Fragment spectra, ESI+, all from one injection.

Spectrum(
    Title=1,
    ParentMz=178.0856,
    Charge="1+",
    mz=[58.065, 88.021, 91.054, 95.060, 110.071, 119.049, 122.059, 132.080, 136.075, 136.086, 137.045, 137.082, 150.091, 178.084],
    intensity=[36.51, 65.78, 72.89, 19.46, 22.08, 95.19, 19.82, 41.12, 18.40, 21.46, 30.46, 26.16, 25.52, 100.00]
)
The ion is C10H12NO2+. Eluted at 3.5 min.
Assigned peaks: 178.084 C10H12NO2+ precursor | 150.091 C9H12NO+ loss of CO | 136.075 C8H10NO+ loss of C2H2O | 132.080 C9H10N+ loss of CH2O2 | 122.059 C7H8NO+ loss of C3H4O | 119.049 C8H7O+ loss of C2H5NO | 91.054 C7H7+ loss of C3H5NO2 | 58.065 C3H8N+
Possible structures (probability): N-Acetyldopamine, CC(=O)NCCc1ccc(O)c(O)c1 as [M+H-H2O]+ 13% | CN1CC23CC1C=CC2=CC(=O)O3 as [M+H]+ 3% | none of these 84%

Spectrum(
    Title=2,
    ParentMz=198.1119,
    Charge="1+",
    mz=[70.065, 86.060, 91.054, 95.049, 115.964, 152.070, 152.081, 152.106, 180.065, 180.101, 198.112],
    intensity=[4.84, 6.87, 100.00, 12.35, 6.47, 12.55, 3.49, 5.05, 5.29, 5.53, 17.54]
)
C10H16NO3+; most likely C10H15NO3 as [M+H]+. No structure assigned. Eluted at 3.5 min.
Assigned peaks: 198.112 C10H16NO3+ precursor | 180.101 C10H14NO2+ loss of H2O | 152.106 C9H14NO+ loss of CH2O2 | 152.070 C8H10NO2+ loss of C2H6O | 95.049 C6H7O+ | 91.054 C7H7+ | 86.060 C4H8NO+ | 70.065 C4H8N+
Possible structures for C10H15NO3 [M+H]+ (probability): 1,7-octadienoylglycine, C=CCCCCC(C=O)=NCC(=O)O 7% | 2-[[(2E)-hexa-2,4-dienoyl]amino]butanoic acid, CC=CC=CC(=O)NC(CC)C(=O)O 5% | none of these 88%

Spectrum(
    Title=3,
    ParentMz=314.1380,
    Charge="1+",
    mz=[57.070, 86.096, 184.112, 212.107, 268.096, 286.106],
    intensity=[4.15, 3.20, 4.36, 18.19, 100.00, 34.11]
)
Best structure, with high confidence: Coumarin 314, CCOC(=O)c1cc2cc3c4c(c2oc1=O)CCCN4CCC3 (C18H19NO4, [M+H]+). Likely class: Coumarins and derivatives. Eluted at 3.5 min.
Assigned peaks: 286.106 C16H16NO4+ loss of C2H4 | 268.096 C16H14NO3+ loss of C2H6O | 212.107 C14H14NO+ | 184.112 C13H14N+ | 57.070 C4H9+
Possible structures for C18H19NO4 [M+H]+ (probability): Coumarin 314, CCOC(=O)c1cc2cc3c4c(c2oc1=O)CCCN4CCC3 90% | none of these 10%

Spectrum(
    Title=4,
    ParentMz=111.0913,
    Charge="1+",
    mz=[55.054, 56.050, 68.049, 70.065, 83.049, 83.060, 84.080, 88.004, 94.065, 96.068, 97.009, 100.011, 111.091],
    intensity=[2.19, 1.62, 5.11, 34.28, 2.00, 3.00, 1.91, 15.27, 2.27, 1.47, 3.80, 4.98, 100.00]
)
The ion is C6H11N2+. Eluted at 3.8 min.
Assigned peaks: 111.091 C6H11N2+ precursor | 94.065 C6H8N+ loss of NH3 | 84.080 C5H10N+ loss of HCN | 83.060 C4H7N2+ loss of C2H4 | 70.065 C4H8N+ loss of C2H3N | 68.049 C4H6N+ loss of C2H5N | 56.050 C3H6N+ loss of C3H5N | 55.054 C4H7+ loss of C2H4N2

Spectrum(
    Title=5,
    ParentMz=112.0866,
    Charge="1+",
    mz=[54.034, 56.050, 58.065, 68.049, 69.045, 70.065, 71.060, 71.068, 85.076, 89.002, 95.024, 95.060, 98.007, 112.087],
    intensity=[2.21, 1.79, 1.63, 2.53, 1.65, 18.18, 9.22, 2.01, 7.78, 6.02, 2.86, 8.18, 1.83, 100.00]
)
The ion is C5H10N3+. Eluted at 3.8 min.
Assigned peaks: 112.087 C5H10N3+ precursor | 95.060 C5H7N2+ loss of NH3 | 85.076 C4H9N2+ loss of HCN | 71.060 C3H7N2+ loss of C2H3N | 70.065 C4H8N+ loss of CH2N2 | 69.045 C3H5N2+ loss of C2H5N | 68.049 C4H6N+ loss of CH4N2 | 58.065 C3H8N+ loss of C2H2N2 | 56.050 C3H6N+ loss of C2H4N2 | 54.034 C3H4N+ loss of C2H6N2

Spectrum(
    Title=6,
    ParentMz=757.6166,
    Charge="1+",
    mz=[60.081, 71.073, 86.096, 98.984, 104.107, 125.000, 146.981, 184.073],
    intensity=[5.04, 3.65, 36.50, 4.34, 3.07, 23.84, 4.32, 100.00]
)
Lipid SM 38:2;O2 (C43H85N2O6P, [M+H]+); chains and positions are not fixed. Eluted at 3.9 min.
Assigned peaks: 184.073 C5H15NO4P+ | 125.000 C2H6O4P+ | 98.984 H4O4P+ | 86.096 C5H12N+ | 60.081 C3H10N+

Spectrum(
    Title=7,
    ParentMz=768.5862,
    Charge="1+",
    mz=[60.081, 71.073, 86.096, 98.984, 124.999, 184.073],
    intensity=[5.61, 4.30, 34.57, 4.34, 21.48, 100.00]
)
ether phosphatidylcholine; PC O-36:4; C44H82NO7P; [M+H]+. Eluted at 4.0 min.
Assigned peaks: 184.073 C5H15NO4P+ | 124.999 C2H6O4P+ | 98.984 H4O4P+ | 86.096 C5H12N+ | 60.081 C3H10N+

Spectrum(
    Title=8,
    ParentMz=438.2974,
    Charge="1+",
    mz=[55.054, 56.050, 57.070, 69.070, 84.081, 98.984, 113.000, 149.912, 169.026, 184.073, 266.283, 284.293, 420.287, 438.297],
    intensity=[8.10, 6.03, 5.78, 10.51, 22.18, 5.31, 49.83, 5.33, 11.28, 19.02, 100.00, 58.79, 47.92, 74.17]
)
The ion is C21H45NO6P+. Eluted at 4.0 min.
Assigned peaks: 438.297 C21H45NO6P+ precursor | 420.287 C21H43NO5P+ loss of H2O | 266.283 C18H36N+ | 184.073 C5H15NO4P+ | 169.026 C4H10O5P+ | 113.000 CH6O4P+ | 98.984 H4O4P+ | 84.081 C5H10N+ | 69.070 C5H9+ | 57.070 C4H9+ | 56.050 C3H6N+ | 55.054 C4H7+

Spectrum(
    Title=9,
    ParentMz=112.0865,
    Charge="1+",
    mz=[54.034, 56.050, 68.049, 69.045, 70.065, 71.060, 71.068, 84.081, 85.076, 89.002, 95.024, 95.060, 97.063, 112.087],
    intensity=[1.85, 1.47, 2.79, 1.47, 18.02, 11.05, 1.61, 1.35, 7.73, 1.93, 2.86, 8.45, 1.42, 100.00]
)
The ion is C5H10N3+. Eluted at 4.2 min.
Assigned peaks: 112.087 C5H10N3+ precursor | 95.060 C5H7N2+ loss of NH3 | 85.076 C4H9N2+ loss of HCN | 71.060 C3H7N2+ loss of C2H3N | 70.065 C4H8N+ loss of CH2N2 | 69.045 C3H5N2+ loss of C2H5N | 68.049 C4H6N+ loss of CH4N2 | 56.050 C3H6N+ loss of C2H4N2 | 54.034 C3H4N+ loss of C2H6N2

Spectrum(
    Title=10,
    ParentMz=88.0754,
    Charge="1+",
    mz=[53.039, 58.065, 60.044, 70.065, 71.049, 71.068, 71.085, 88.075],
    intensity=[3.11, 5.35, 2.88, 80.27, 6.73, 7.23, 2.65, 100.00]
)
C4H10NO+; most likely C4H9NO as [M+H]+. No structure assigned. Eluted at 4.2 min.
Assigned peaks: 88.075 C4H10NO+ precursor | 71.049 C4H7O+ loss of NH3 | 70.065 C4H8N+ loss of H2O | 58.065 C3H8N+ loss of CH2O
Possible structures for C4H9NO [M+H]+ (probability): 2-(1-Aziridinyl)ethanol, OCCN1CC1 9% | pyrrolidin-3-ol, OC1CCNC1 4% | none of these 87%

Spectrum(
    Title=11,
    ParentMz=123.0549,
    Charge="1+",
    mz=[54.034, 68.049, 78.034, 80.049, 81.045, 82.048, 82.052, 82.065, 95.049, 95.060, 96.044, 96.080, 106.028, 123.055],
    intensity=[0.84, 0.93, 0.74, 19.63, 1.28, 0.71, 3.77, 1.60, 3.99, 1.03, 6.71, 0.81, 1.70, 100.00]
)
Tentative: Nicotinamide (C6H6N2O, [M+H]+), NC(=O)c1cccnc1, or a close isomer. (Pyridines and derivatives). Eluted at 4.2 min.
Assigned peaks: 123.055 C6H7N2O+ precursor | 106.028 C6H4NO+ loss of NH3 | 96.044 C5H6NO+ loss of HCN | 95.060 C5H7N2+ loss of CO | 80.049 C5H6N+ loss of HNCO | 78.034 C5H4N+ loss of CH3NO | 68.049 C4H6N+ loss of C2HNO

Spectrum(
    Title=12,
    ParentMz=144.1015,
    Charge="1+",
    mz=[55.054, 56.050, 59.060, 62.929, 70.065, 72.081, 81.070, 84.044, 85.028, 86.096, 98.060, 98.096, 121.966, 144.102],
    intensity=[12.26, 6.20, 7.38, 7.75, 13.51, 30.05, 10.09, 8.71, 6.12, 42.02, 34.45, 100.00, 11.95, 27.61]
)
The ion is C7H14NO2+. Eluted at 4.4 min.
Assigned peaks: 144.102 C7H14NO2+ precursor | 98.096 C6H12N+ loss of CH2O2 | 98.060 C5H8NO+ loss of C2H6O | 86.096 C5H12N+ loss of C2H2O2 | 85.028 C4H5O2+ loss of C3H9N | 84.044 C4H6NO+ loss of C3H8O | 81.070 C6H9+ loss of CH5NO2 | 72.081 C4H10N+ loss of C3H4O2 | 70.065 C4H8N+ loss of C3H6O2 | 56.050 C3H6N+ loss of C4H8O2 | 55.054 C4H7+ loss of C3H7NO2

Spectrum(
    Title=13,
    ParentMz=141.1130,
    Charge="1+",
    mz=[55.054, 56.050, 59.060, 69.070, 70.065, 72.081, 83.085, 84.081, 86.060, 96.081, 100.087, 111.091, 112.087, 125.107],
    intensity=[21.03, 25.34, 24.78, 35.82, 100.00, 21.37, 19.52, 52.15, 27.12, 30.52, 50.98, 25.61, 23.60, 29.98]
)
The ion is C6H13N4+. Eluted at 4.4 min.
Assigned peaks: 112.087 C5H10N3+ loss of CH3N | 100.087 C4H10N3+ loss of C2H3N | 84.081 C5H10N+ loss of CH3N3 | 72.081 C4H10N+ loss of C2H3N3 | 70.065 C4H8N+ loss of C2H5N3 | 59.060 C2H7N2+ loss of C4H6N2 | 56.050 C3H6N+ loss of C3H7N3 | 55.054 C4H7+ loss of C2H6N4

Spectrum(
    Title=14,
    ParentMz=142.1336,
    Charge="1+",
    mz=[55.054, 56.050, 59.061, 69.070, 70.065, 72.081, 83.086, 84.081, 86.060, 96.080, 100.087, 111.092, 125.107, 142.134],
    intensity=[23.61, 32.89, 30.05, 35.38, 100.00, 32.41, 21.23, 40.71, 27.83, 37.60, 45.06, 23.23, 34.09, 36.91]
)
The ion is C7H16N3+. Eluted at 4.4 min.
Assigned peaks: 142.134 C7H16N3+ precursor | 125.107 C7H13N2+ loss of NH3 | 111.092 C6H11N2+ loss of CH5N | 100.087 C4H10N3+ loss of C3H6 | 96.080 C6H10N+ loss of CH6N2 | 84.081 C5H10N+ loss of C2H6N2 | 83.086 C6H11+ loss of CH5N3 | 72.081 C4H10N+ loss of C3H6N2 | 70.065 C4H8N+ loss of C3H8N2 | 69.070 C5H9+ loss of C2H7N3 | 59.061 C2H7N2+ loss of C5H9N | 56.050 C3H6N+ loss of C4H10N2 | 55.054 C4H7+ loss of C3H9N3

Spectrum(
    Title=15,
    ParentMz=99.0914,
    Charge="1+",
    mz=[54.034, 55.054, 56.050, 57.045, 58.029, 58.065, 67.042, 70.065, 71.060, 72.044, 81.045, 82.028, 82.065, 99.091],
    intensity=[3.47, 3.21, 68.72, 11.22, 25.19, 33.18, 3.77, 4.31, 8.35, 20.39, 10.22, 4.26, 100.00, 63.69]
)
The ion is C5H11N2+. Eluted at 4.4 min.
Assigned peaks: 99.091 C5H11N2+ precursor | 82.065 C5H8N+ loss of NH3 | 71.060 C3H7N2+ loss of C2H4 | 70.065 C4H8N+ loss of CH3N | 58.065 C3H8N+ loss of C2H3N | 57.045 C2H5N2+ loss of C3H6 | 56.050 C3H6N+ loss of C2H5N

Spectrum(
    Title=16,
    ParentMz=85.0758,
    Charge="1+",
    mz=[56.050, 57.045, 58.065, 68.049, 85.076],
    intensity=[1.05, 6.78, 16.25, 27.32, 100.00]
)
The ion is C4H9N2+. Eluted at 4.6 min.
Assigned peaks: 85.076 C4H9N2+ precursor | 68.049 C4H6N+ loss of NH3 | 58.065 C3H8N+ loss of HCN | 57.045 C2H5N2+ loss of C2H4
Possible structures for C4H8N2 [M+H]+ (probability): 4-aminobutanenitrile, N#CCCCN 11% | 3,4-dihydro-2H-pyrrol-5-amine, NC1=NCCC1 4% | none of these 85%

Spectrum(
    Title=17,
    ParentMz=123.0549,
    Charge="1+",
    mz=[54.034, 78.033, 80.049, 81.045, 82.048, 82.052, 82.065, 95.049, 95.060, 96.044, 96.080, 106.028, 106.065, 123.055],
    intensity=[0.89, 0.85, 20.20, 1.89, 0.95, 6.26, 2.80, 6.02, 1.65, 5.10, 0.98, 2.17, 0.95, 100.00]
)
Level 3: C6H6N2O | [M+H]+ | Nicotinamide or isomer | NC(=O)c1cccnc1. (Organoheterocyclic compounds / Pyridines and derivatives). Eluted at 4.6 min.
Assigned peaks: 123.055 C6H7N2O+ precursor | 106.028 C6H4NO+ loss of NH3 | 96.044 C5H6NO+ loss of HCN | 95.060 C5H7N2+ loss of CO | 80.049 C5H6N+ loss of HNCO | 78.033 C5H4N+ loss of CH3NO

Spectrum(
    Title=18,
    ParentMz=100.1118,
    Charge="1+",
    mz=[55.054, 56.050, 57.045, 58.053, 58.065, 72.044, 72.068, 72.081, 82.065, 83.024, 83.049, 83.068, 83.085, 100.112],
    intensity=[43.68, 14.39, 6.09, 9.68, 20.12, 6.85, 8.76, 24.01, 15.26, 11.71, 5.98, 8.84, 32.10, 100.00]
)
C6H14N+; most likely C6H13N as [M+H]+. No structure assigned. Eluted at 4.6 min.
Assigned peaks: 100.112 C6H14N+ precursor | 83.085 C6H11+ loss of NH3 | 72.081 C4H10N+ loss of C2H4 | 58.065 C3H8N+ loss of C3H6 | 56.050 C3H6N+ loss of C3H8 | 55.054 C4H7+ loss of C2H7N

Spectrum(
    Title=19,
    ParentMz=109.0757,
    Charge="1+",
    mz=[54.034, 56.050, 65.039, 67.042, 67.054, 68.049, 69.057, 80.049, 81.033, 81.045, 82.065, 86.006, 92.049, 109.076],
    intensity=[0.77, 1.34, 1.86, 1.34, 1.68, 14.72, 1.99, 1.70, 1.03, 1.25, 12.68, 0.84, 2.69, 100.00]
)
The ion is C6H9N2+. Likely class: Organonitrogen compounds. Eluted at 4.6 min.
Assigned peaks: 109.076 C6H9N2+ precursor | 92.049 C6H6N+ loss of NH3 | 82.065 C5H8N+ loss of HCN | 81.045 C4H5N2+ loss of C2H4 | 80.049 C5H6N+ loss of CH3N | 68.049 C4H6N+ loss of C2H3N | 67.054 C5H7+ loss of CH2N2 | 65.039 C5H5+ loss of CH4N2 | 56.050 C3H6N+ loss of C3H3N | 54.034 C3H4N+ loss of C3H5N

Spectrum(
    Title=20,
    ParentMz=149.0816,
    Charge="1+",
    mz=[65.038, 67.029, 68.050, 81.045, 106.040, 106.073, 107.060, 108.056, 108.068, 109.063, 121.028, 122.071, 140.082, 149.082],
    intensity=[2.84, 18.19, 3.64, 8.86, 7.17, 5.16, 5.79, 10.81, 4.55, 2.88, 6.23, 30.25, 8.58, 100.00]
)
The ion is C7H9N4+. Eluted at 4.8 min.
Assigned peaks: 149.082 C7H9N4+ precursor | 122.071 C6H8N3+ loss of HCN | 108.068 C6H8N2+• | 108.056 C5H6N3+ loss of C2H3N | 107.060 C6H7N2+ loss of CH2N2 | 106.040 C5H4N3+ loss of C2H5N | 81.045 C4H5N2+ loss of C3H4N2 | 68.050 C4H6N+ loss of C3H3N3 | 67.029 C3H3N2+ loss of C4H6N2 | 65.038 C5H5+ loss of C2H4N4

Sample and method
Mass spectrometer: Q Exactive
Method: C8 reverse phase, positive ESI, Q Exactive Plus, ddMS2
Run type: blank
Dataset: Mice GIMap Stomach Positive
